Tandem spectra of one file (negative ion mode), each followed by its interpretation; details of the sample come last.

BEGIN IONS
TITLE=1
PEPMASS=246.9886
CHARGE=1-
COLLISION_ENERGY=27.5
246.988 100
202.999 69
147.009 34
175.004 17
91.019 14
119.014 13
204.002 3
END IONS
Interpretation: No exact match. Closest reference: Brevifolincarboxylic acid, O=C1CC(C(=O)O)c2c1oc(=O)c1cc(O)c(O)c(O)c21 ([M-H]- 291.0146), shifted by -44.0262 (-C2H4O). 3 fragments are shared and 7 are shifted. So [M-H]- of C11H4O7. Treat the relationship as a lead only.

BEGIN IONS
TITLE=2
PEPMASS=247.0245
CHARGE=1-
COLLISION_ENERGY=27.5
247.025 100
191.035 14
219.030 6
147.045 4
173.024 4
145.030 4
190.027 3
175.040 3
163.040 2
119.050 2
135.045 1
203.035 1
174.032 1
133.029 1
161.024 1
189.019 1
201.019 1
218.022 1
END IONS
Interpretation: Likely formula C12H8O6 ([M-H]-, ion C12H7O6-).
Structure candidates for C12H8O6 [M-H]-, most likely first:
- O=C1CCc2c1oc(=O)c1cc(O)c(O)c(O)c21, p=0.21
- dibenzofuran-2,3,4,7,8-pentol, Oc1cc2oc3c(O)c(O)c(O)cc3c2cc1O, p=0.11
- 3,5,9-trihydroxy-7,8-dihydrocyclopenta[g]chromene-2,6-dione, O=C1CCc2c1c(O)c1cc(O)c(=O)oc1c2O, p=0.07
- dibenzofuran-1,3,6,7,8-pentol, Oc1cc(O)c2c(c1)oc1c(O)c(O)c(O)cc12, p=0.05
- 6,7,8-trihydroxy-3-methylpyrano[4,3-b][1]benzofuran-1-one, Cc1cc2oc3c(O)c(O)c(O)cc3c2c(=O)o1, p=0.05
- none of these, p=0.51

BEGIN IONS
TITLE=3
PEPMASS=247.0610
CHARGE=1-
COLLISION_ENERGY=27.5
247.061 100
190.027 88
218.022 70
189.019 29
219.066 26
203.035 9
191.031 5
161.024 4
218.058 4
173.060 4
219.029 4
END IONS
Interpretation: Likely formula C13H12O5 ([M-H]-, ion C13H11O5-).
Structure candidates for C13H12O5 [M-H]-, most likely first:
- 4,5,8-trihydroxy-3-propylnaphthalene-1,2-dione, CCCC1=C(O)c2c(O)ccc(O)c2C(=O)C1=O, p=0.38
- 5,8-dihydroxy-2-(1-hydroxypropyl)naphthalene-1,4-dione, CCC(O)C1=CC(=O)c2c(O)ccc(O)c2C1=O, p=0.03
- none of these, p=0.59

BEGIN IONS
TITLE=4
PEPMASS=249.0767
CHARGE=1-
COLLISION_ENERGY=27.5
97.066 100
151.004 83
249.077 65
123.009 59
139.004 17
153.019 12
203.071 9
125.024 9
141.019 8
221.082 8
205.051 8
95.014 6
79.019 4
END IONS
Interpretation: Composition C13H13O5-; not identified further.

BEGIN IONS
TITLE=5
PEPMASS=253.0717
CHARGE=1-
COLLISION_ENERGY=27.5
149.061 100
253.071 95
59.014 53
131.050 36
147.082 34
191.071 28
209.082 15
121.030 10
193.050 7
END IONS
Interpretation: Likely formula C12H14O6 ([M-H]-, ion C12H13O6-).

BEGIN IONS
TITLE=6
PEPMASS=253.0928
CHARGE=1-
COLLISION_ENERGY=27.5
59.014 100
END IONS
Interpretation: Composition C9H17O8-; not identified further.
Structure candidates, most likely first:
- 2-(alpha-galactosyl)glycerol, OCC(CO)OC1OC(CO)C(O)C(O)C1O as [M-H]-, p=0.27
- 3-ethoxy-6-(hydroxymethyl)oxane-2,4,5-triol, CCOC1C(O)OC(CO)C(O)C1O as [M+HCOO]-, p=0.05
- Methyl beta-galactoside, COC1OC(CO)C(O)C(O)C1O as [M+CH3COO]-, p=0.05
- 6-(ethoxymethyl)oxane-2,3,4,5-tetrol, CCOCC1OC(O)C(O)C(O)C1O as [M+HCOO]-, p=0.04
- Quebrachitol, COC1C(O)C(O)C(O)C(O)C1O as [M+CH3COO]-, p=0.03
- none of these, p=0.56

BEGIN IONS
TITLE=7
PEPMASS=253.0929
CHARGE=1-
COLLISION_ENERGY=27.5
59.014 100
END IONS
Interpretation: Composition C9H17O8-; not identified further.

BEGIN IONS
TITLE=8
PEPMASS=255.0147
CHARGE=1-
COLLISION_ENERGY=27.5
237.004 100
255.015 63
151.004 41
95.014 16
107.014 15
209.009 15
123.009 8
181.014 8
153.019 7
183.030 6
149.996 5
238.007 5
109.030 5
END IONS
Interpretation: Composition C10H7O8-; not identified further.

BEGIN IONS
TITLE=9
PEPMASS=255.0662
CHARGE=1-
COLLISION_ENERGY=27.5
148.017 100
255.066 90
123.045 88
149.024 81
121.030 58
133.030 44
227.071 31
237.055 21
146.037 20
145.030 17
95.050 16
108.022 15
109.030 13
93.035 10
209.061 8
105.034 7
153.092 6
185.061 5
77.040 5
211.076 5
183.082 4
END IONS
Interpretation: Composition C15H11O4-; not identified further.

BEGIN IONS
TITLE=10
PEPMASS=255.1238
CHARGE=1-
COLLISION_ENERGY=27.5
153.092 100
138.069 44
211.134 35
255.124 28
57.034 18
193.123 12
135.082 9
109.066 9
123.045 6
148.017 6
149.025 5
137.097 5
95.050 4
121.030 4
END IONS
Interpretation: Likely formula C13H20O5 ([M-H]-, ion C13H19O5-).

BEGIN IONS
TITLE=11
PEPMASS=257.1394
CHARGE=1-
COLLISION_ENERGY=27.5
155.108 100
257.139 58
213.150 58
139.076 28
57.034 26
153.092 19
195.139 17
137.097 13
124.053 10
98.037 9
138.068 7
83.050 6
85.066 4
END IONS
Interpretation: Likely formula C13H22O5 ([M-H]-, ion C13H21O5-).

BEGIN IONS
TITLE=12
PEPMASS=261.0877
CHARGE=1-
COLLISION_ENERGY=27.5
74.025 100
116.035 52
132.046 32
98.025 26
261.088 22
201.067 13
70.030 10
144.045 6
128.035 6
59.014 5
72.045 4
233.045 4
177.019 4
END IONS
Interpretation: Composition C13H13N2O4-; not identified further.

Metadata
Organism listed for the study: Toxicodendron succedaneum
Instrument: Q Exactive
Dataset: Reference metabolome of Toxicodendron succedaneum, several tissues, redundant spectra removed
